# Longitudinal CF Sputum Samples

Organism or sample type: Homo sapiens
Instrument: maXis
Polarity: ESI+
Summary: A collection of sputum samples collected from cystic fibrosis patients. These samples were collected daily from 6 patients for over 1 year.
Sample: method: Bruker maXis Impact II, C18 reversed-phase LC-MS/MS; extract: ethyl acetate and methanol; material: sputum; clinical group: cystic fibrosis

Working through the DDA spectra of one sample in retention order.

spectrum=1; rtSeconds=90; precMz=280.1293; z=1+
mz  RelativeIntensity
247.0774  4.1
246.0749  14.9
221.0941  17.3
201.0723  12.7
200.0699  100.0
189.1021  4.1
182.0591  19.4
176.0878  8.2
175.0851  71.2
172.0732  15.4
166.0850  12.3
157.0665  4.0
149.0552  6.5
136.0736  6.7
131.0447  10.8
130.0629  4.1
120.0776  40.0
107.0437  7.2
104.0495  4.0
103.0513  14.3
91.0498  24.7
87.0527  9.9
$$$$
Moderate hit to asparaginyl-phenylalanine, NC(=O)CC(N)C(=O)NC(Cc1ccccc1)C(=O)O; C13H17N3O4 as [M+H]+. The formula is firmer than the structure.
Peak assignments: m/z 91.0498 C2H7N2O2+; m/z 107.0437 C2H7N2O3+; m/z 131.0447 C4H7N2O3+; m/z 149.0552 C4H9N2O4+; m/z 166.0850 C9H12NO2+; m/z 175.0851 C10H11N2O+; m/z 182.0591 C12H8NO+; m/z 189.1021 C11H13N2O+; m/z 200.0699 C12H10NO2+

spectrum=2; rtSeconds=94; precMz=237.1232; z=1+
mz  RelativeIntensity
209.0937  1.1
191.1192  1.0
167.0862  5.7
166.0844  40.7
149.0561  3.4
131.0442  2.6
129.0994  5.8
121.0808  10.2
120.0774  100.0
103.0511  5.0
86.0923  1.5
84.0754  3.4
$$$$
Ion formula C12H17N2O3+; adduct and structure open. Likely class: Carboxylic acids and derivatives.
Peak assignments: m/z 103.0511 C3H7N2O2+; m/z 166.0844 C9H12NO2+

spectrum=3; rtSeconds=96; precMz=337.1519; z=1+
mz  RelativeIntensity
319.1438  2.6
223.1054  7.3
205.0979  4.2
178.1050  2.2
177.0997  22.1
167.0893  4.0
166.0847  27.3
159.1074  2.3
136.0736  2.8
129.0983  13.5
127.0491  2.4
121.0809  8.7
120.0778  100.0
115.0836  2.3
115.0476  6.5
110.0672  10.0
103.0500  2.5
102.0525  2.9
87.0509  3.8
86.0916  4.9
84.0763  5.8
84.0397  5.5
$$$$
Likely formula C15H20N4O5 ([M+H]+, ion C15H21N4O5+).
Peak assignments: m/z 205.0979 C11H13N2O2+; m/z 223.1054 C11H15N2O3+

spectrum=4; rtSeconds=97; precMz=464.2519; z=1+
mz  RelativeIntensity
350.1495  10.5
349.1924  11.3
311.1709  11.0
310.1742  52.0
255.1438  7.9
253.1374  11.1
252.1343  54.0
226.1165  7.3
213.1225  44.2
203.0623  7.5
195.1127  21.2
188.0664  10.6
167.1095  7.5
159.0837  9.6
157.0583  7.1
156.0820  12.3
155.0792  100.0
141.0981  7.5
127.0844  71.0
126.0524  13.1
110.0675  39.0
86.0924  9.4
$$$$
Likely formula C22H33N5O6 ([M+H]+, ion C22H34N5O6+).
Peak assignments: m/z 188.0664 C6H10N3O4+; m/z 195.1127 C10H15N2O2+; m/z 213.1225 C10H17N2O3+; m/z 226.1165 C10H16N3O3+; m/z 252.1343 C12H18N3O3+; m/z 255.1438 C11H19N4O3+; m/z 310.1742 C15H24N3O4+; m/z 311.1709 C14H23N4O4+; m/z 350.1495 C20H20N3O3+
Ranked candidates for C22H33N5O6 [M+H]+: NCC(=O)N1CCCC1C(=O)N1CCCC1C(=O)N1CCCC1C(=O)N1CCCC1C(=O)O 0.53; something else 0.47

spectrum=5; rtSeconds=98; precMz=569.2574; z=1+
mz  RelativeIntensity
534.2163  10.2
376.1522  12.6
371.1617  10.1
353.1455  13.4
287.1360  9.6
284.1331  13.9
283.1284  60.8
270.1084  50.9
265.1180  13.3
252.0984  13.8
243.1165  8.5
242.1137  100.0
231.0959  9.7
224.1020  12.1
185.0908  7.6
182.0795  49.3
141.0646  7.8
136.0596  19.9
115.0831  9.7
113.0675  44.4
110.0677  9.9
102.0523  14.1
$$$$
Likely formula C24H36N6O10 ([M+H]+, ion C24H37N6O10+).
Peak assignments: m/z 141.0646 C6H9N2O2+; m/z 185.0908 C8H13N2O3+; m/z 224.1020 C10H14N3O3+; m/z 231.0959 C9H15N2O5+; m/z 242.1137 C10H16N3O4+; m/z 270.1084 C11H16N3O5+; m/z 534.2163 C24H32N5O9+
Ranked candidates for C24H36N6O10 [M+H]+: CC(O)C(NC(=O)C(CCC(=O)O)NC(=O)C(N)CCCNC(N)=O)C(=O)NC(Cc1ccc(O)cc1)C(=O)O (in silico) 0.21; something else 0.79

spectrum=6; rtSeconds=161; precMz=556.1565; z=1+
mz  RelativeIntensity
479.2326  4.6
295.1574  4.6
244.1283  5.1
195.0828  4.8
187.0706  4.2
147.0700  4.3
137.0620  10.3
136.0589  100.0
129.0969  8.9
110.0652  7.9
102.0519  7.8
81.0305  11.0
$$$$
Likely formula C20H26N7O10P ([M+H]+, ion C20H27N7O10P+).
Ranked candidates for C20H26N7O10P [M+H]+: Cc1cn(C2CC(OP(=O)(O)OCC3OC(n4cnc5c(N)ncnc54)CC3O)C(CO)O2)c(=O)[nH]c1=O 0.47; Cc1cn(C2CC(O)C(COP(=O)(O)OC3CC(n4cnc5c(N)ncnc54)OC3CO)O2)c(=O)[nH]c1=O 0.10; Cc1cn(C2CC(OP(=O)(O)OC3CC(n4cnc5c(N)ncnc54)OC3CO)C(CO)O2)c(=O)[nH]c1=O (in silico) 0.03; something else 0.40

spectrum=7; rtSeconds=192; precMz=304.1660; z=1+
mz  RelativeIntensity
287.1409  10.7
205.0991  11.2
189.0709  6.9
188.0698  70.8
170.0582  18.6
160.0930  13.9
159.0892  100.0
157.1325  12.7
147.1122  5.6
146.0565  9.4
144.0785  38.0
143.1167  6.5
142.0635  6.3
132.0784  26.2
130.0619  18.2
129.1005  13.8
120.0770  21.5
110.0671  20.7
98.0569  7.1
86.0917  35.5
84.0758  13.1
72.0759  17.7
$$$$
Likely formula C16H21N3O3 ([M+H]+, ion C16H22N3O3+).
Peak assignments: m/z 142.0635 C10H8N+; m/z 143.1167 C7H15N2O+; m/z 146.0565 C4H8N3O3+; m/z 147.1122 C6H15N2O2+; m/z 157.1325 C8H17N2O+; m/z 170.0582 C11H8NO+; m/z 188.0698 C11H10NO2+
Ranked candidates for C16H21N3O3 [M+H]+: Val-trp, CC(C)C(N)C(=O)NC(Cc1c[nH]c2ccccc12)C(=O)O 0.14; tryptophylvaline, CC(C)C(NC(=O)C(N)Cc1c[nH]c2ccccc12)C(=O)O 0.10; something else 0.76

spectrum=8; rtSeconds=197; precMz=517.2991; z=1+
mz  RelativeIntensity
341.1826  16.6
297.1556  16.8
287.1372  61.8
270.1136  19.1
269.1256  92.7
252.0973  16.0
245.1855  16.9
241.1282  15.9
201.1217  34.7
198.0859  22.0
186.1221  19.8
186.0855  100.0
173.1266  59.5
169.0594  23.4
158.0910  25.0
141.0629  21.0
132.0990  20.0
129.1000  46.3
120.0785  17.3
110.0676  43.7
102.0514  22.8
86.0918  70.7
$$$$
Likely formula C22H40N6O8 ([M+H]+, ion C22H41N6O8+).
Peak assignments: m/z 158.0910 C6H12N3O2+; m/z 169.0594 C7H9N2O3+; m/z 186.1221 C8H16N3O2+; m/z 198.0859 C8H12N3O3+; m/z 245.1855 C12H25N2O3+; m/z 252.0973 C11H14N3O4+

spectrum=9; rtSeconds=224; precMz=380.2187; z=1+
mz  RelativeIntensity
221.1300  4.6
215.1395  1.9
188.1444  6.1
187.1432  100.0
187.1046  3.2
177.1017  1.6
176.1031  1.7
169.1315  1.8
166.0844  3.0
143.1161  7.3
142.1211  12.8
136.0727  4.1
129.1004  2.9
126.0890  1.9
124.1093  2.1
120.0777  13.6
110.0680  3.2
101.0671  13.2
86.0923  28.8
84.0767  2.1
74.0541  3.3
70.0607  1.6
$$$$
Likely formula C19H29N3O5 ([M+H]+, ion C19H30N3O5+).
Peak assignments: m/z 142.1211 C8H16NO+; m/z 187.1432 C9H19N2O2+; m/z 221.1300 C17H17+
Ranked candidates for C19H29N3O5 [M+H]+: Thr-Ile-Phe, CCC(C)C(NC(=O)C(N)C(C)O)C(=O)NC(Cc1ccccc1)C(=O)O 0.44; Thr-Leu-Phe, CC(C)CC(NC(=O)C(N)C(C)O)C(=O)NC(Cc1ccccc1)C(=O)O 0.07; something else 0.49

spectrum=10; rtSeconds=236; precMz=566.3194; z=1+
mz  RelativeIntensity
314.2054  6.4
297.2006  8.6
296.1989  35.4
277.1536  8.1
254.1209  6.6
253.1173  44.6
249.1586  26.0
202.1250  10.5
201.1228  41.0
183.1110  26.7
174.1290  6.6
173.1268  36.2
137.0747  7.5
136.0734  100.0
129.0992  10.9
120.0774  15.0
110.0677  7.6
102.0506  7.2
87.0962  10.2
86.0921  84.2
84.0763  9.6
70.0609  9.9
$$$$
Likely formula C27H43N5O8 ([M+H]+, ion C27H44N5O8+).
Peak assignments: m/z 249.1586 C14H21N2O2+; m/z 253.1173 C12H17N2O4+; m/z 277.1536 C15H21N2O3+; m/z 296.1989 C20H26NO+; m/z 314.2054 C15H28N3O4+
Ranked candidates for C27H43N5O8 [M+H]+: CC(C)CC(N)C(=O)NC(CO)C(=O)NC(CC(C)C)C(=O)NC(Cc1ccc(O)cc1)C(=O)NC(C)C(=O)O 0.08; CC(C)CC(NC(=O)C(N)CO)C(=O)NC(CC(C)C)C(=O)NC(Cc1ccc(O)cc1)C(=O)NC(C)C(=O)O (in silico) 0.04; something else 0.88

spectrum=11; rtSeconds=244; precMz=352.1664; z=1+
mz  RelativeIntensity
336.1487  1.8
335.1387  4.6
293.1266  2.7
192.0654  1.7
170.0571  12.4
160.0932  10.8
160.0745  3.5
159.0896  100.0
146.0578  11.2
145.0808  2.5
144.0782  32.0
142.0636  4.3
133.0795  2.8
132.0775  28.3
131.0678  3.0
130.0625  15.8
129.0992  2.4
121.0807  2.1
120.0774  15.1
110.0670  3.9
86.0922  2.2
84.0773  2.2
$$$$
[M+H]+ of Trp-Phe (C20H21N3O3); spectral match. NC(Cc1c[nH]c2ccccc12)C(=O)NC(Cc1ccccc1)C(=O)O.
Peak assignments: m/z 142.0636 C10H8N+; m/z 335.1387 C20H19N2O3+

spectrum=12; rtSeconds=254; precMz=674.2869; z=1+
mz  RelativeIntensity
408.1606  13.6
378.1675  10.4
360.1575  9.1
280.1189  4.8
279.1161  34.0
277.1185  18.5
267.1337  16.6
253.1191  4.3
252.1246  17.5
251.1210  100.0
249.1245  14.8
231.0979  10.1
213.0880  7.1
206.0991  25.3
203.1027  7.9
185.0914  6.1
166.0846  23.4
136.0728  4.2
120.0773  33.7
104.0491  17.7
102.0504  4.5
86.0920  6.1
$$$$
Likely formula C32H43N5O9S ([M+H]+, ion C32H44N5O9S+).
Peak assignments: m/z 104.0491 C7H6N+; m/z 185.0914 C8H13N2O3+; m/z 203.1027 C8H15N2O4+; m/z 206.0991 C12H16NS+; m/z 231.0979 C9H15N2O5+; m/z 267.1337 C13H19N2O4+; m/z 277.1185 C14H17N2O4+
Ranked candidates for C32H43N5O9S [M+H]+: CSCCC(N)C(=O)NC(Cc1ccccc1)C(=O)NC(CCC(=O)O)C(=O)NC(C(=O)NC(Cc1ccccc1)C(=O)O)C(C)O (in silico) 0.18; something else 0.82

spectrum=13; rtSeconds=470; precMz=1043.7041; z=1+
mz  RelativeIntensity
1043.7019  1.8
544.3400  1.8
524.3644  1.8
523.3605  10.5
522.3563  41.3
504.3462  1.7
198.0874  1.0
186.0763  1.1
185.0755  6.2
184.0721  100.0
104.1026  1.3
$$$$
Ion formula C52H105N2O14P2+; adduct and structure open.
Peak assignments: m/z 184.0721 C5H15NO4P+; m/z 1043.7019 C52H105N2O14P2+ precursor

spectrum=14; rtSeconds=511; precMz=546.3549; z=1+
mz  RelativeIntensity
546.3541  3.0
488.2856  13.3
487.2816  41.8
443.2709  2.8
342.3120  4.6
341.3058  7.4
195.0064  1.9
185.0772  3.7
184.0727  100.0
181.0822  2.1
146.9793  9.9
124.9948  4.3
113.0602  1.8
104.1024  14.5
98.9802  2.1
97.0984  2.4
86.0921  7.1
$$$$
Ion formula C26H54NNaO7P+; adduct and structure open. Likely class: Glycerophospholipids.
Peak assignments: m/z 341.3058 C21H41O3+; m/z 487.2816 C23H45NaO7P+; m/z 546.3541 C26H54NNaO7P+ precursor

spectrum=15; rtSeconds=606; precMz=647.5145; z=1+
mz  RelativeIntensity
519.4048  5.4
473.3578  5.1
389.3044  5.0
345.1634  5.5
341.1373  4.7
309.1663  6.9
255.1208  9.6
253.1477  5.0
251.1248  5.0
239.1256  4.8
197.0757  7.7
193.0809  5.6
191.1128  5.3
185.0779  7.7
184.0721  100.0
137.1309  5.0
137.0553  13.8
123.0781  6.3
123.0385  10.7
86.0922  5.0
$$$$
Level 3: SM 30:1;O2 | C35H71N2O6P | [M+H]+. Only the total of carbons and double bonds is known.
Peak assignments: m/z 137.1309 C10H17+; m/z 184.0721 C5H15NO4P+

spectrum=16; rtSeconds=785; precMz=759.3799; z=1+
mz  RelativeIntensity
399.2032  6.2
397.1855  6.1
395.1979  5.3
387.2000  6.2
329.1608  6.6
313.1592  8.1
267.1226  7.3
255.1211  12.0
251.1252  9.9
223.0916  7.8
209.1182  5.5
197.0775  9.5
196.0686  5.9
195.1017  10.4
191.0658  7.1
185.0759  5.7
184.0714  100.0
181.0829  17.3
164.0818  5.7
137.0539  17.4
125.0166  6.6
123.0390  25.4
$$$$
C40H49F2N8O5+ fits the precursor and fragments; [M+H]+ of C40H48F2N8O5. Structure not assigned.
Peak assignments: m/z 123.0390 C2H7N2O4+; m/z 125.0166 C2H3F2N2O2+
